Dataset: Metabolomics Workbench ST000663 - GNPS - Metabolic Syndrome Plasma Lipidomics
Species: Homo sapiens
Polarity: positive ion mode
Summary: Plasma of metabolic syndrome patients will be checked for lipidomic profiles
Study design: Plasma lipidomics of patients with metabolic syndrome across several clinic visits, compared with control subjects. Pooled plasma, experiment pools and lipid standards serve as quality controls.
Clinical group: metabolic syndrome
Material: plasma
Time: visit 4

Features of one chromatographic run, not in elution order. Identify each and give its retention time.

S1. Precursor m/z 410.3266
{"ms2": [[149.0244, 4, "C8H5O3+"], [339.2684, 9, "C24H35O+ loss of H9NO3"], [357.2806, 100, "C24H37O2+ loss of 2 H2O + NH3"], [375.2900, 10, "C24H39O3+ loss of H2O + NH3"], [410.3293, 23, "C24H44NO4+ precursor"]]}
S2. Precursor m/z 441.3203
{"ms2": [[89.0609, 7], [121.0654, 13, "C8H9O+"], [133.0878, 12], [147.0763, 7], [165.0906, 15, "C10H13O2+"], [209.1161, 6, "C12H17O3+"], [247.2055, 13, "C17H27O+ loss of C8H18O5"], [291.2303, 12, "C19H31O2+ loss of C6H14O4"], [315.1812, 60, "C16H27O6+ loss of C9H18"], [441.3222, 100, "C25H45O6+ precursor"]]}
S3. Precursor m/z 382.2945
{"ms2": [[137.1393, 13], [217.1642, 18], [259.2399, 15], [301.2522, 41, "C21H33O+ loss of CH7NO3"], [319.2626, 23, "C21H35O2+ loss of CH5NO2"], [329.2456, 59, "C22H33O2+ loss of 2 H2O + NH3"], [329.2803, 15], [347.2547, 56], [365.2694, 33, "C22H37O4+ loss of NH3"], [382.2953, 100, "C22H40NO4+ precursor"]]}
S4. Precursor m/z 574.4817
{"ms2": [[277.2174, 28, "C18H29O2+"], [279.2325, 29, "C18H31O2+"], [473.3636, 11, "C30H49O4+ loss of C6H15N"], [487.3717, 11], [521.4392, 9, "C36H57O2+ loss of 2 H2O + NH3"], [539.4451, 14, "C36H59O3+ loss of H2O + NH3"], [556.4261, 5], [557.4561, 100, "C36H61O4+ loss of NH3"]]}
S5. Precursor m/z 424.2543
{"ms2": [[57.0727, 5], [71.0866, 5, "C5H11+"], [108.9788, 10, "C2H5OS2+"], [136.9723, 45, "C3H5O2S2+"], [164.9679, 64, "C4H5O3S2+"], [182.9770, 76, "C4H7O4S2+"], [295.1039, 48, "C12H23O4S2+ loss of C8H19N"], [407.2289, 100, "C20H39O4S2+ loss of NH3"], [407.2874, 6], [424.2529, 17, "C20H42NO4S2+ precursor"]]}
S6. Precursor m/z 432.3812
{"ms2": [[119.0864, 6, "C9H11+"], [150.0911, 10, "C9H12NO+"], [165.0647, 6], [189.1162, 5], [281.1356, 5], [414.3736, 100, "C28H48NO+ loss of H2O"], [415.2188, 8], [415.2517, 11], [432.3836, 53, "C28H50NO2+ precursor"]]}
S7. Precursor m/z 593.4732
{"ms2": [[277.2143, 10], [278.2215, 14], [279.2317, 40, "C18H31O2+"], [280.2367, 30], [403.3557, 14, "C27H47O2+ loss of C9H18O4"], [464.3824, 6], [539.4427, 11, "C36H59O3+ loss of 3 H2O"], [557.4565, 46, "C36H61O4+ loss of 2 H2O"], [558.4634, 100, "C36H62O4+•"], [575.4670, 37, "C36H63O5+ loss of H2O"]]}
S8. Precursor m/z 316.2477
{"ms2": [[85.0294, 29, "C4H5O2+"], [129.0617, 4], [257.1734, 10, "C14H25O4+ loss of C3H9N"], [263.2031, 5], [281.1744, 4], [281.2104, 4, "C17H29O3+ loss of H2O + NH3"], [299.1558, 2], [299.1870, 3], [299.2123, 5], [316.2483, 100, "C17H34NO4+ precursor"]]}
S9. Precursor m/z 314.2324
{"ms2": [[85.0291, 20, "C4H5O2+"], [225.1123, 14], [254.1294, 8], [255.1590, 5, "C14H23O4+ loss of C3H9N"], [279.1902, 4], [279.2243, 3], [296.2289, 3], [297.1363, 4], [297.1668, 3], [314.2319, 100, "C17H32NO4+ precursor"]]}
S10. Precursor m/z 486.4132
{"ms2": [[291.2343, 11], [349.3463, 7, "C24H45O+ loss of C4H11NO4"], [367.3563, 10, "C24H47O2+ loss of C4H9NO3"], [397.3474, 8, "C28H45O+ loss of H11NO4"], [405.3718, 7, "C27H49O2+ loss of CH7NO3"], [415.3569, 48, "C28H47O2+ loss of H9NO3"], [433.3667, 58, "C28H49O3+ loss of 2 H2O + NH3"], [451.3752, 12], [469.3867, 100, "C28H53O5+ loss of NH3"]]}
S11. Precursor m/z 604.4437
{"ms2": [[104.1087, 2], [133.0862, 4], [177.1133, 2], [261.2222, 3, "C18H29O+"], [305.2483, 7, "C20H33O2+"], [349.2743, 2], [447.2585, 5, "C22H39O9+ loss of C10H23N"], [544.3312, 4], [587.4174, 26, "C32H59O9+ loss of NH3"], [604.4383, 100, "C32H62NO9+ precursor"]]}
S12. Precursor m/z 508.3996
{"ms2": [[205.1671, 13], [223.1724, 21], [279.2264, 16], [377.2678, 17, "C23H37O4+ loss of C7H17NO"], [403.3569, 33, "C27H47O2+ loss of C3H7NO3"], [437.3425, 33, "C30H45O2+ loss of H9NO3"], [455.3530, 34, "C30H47O3+ loss of 2 H2O + NH3"], [473.3651, 100, "C30H49O4+ loss of H2O + NH3"], [491.3757, 92, "C30H51O5+ loss of NH3"], [508.4031, 13, "C30H54NO5+ precursor"]]}

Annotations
S1 (410.3266): ChenoDeoxyCholic acid, CC(CCC(=O)O)C1CCC2C3C(O)CC4CC(O)CCC4(C)C3CCC12C or a close isomer (C24H40O4, [M+NH4]+). Class: Steroids and steroid derivatives. RT 38 s.
Candidates for C24H40O4 [M+NH4]+, with the chance of each: 0.30 Deoxycholic acid, CC(CCC(=O)O)C1CCC2C3CCC4CC(O)CCC4(C)C3CC(O)C12C | 0.11 ChenoDeoxyCholic acid, CC(CCC(=O)O)C1CCC2C3C(O)CC4CC(O)CCC4(C)C3CCC12C | 0.09 Hyodeoxycholic acid, CC(CCC(=O)O)C1CCC2C3CC(O)C4CC(O)CCC4(C)C3CCC12C | 0.05 11beta,12beta-Dihydroxy-5beta-cholan-24-oic Acid, CC(CCC(=O)O)C1CCC2C3CCC4CCCCC4(C)C3C(O)C(O)C12C | 0.05 CC(CCC(=O)O)C1CCC2C3CCC4CC(O)CCC4(C)C3C(O)CC12C | 0.40 something else
S2 (441.3203): Ion C25H45O6+, likely [M+H]+ of C25H44O6; structure open. RT 92 s.
Candidates for C25H44O6 [M+H]+, with the chance of each: 0.23 CCCCCCC(C)(C)c1ccc(OCCOCCOCCOCCOCCO)cc1 | 0.22 CCCCCCCCCc1ccc(OCCOCCOCCOCCOCCO)cc1 | 0.55 something else
S3 (382.2945): The ion is C22H40NO4+. Confidence 0.91. RT 36 s.
S4 (574.4817): The ion is C36H64NO4+. Confidence 0.99. RT 216 s.
S5 (424.2543): Ion C20H42NO4S2+, likely [M+NH4]+ of C20H38O4S2; structure open. RT 243 s.
Candidates for C20H38O4S2 [M+NH4]+, with the chance of each: 0.29 CCCCC(CC)COC(=O)CSSCC(=O)OCC(CC)CCCC | 0.14 CC(C)CCCCCOC(=O)CSSCC(=O)OCCCCCC(C)C | 0.07 octyl 2-[(2-octoxy-2-oxoethyl)disulfanyl]acetate, CCCCCCCCOC(=O)CSSCC(=O)OCCCCCCCC | 0.04 CCCCC(C)CCOC(=O)CSSCC(=O)OCCC(C)CCCC | 0.03 CC(C)CCC(C)COC(=O)CSSCC(=O)OCC(C)CCC(C)C | 0.43 something else
S6 (432.3812): The ion is C28H50NO2+. Confidence 1.00. RT 268 s.
S7 (593.4732): The ion is C36H65O6+. RT 103 s.
S8 (316.2477): acylcarnitine; CAR 10:0; C17H33NO4; [M+H]+. RT 33 s.
S9 (314.2324): acylcarnitine; CAR 10:1; C17H31NO4; [M+H]+. RT 30 s.
S10 (486.4132): Best ion formula, uncertain: C28H56NO5+. Another ion of the same compound would help confirm this. RT 89 s.
S11 (604.4437): Ion C32H62NO9+, likely [M+NH4]+ of C32H58O9; structure open. Confidence 0.95. RT 106 s.
Candidates for C32H58O9 [M+NH4]+, with the chance of each: 0.13 CCCCCCCCCCc1ccc(OCCOCCOCCOCCOCCOCCOCCOCCO)cc1 (in silico) | 0.87 something else
S12 (508.3996): Ion C30H54NO5+, likely [M+NH4]+ of C30H50O5; structure open. RT 64 s.
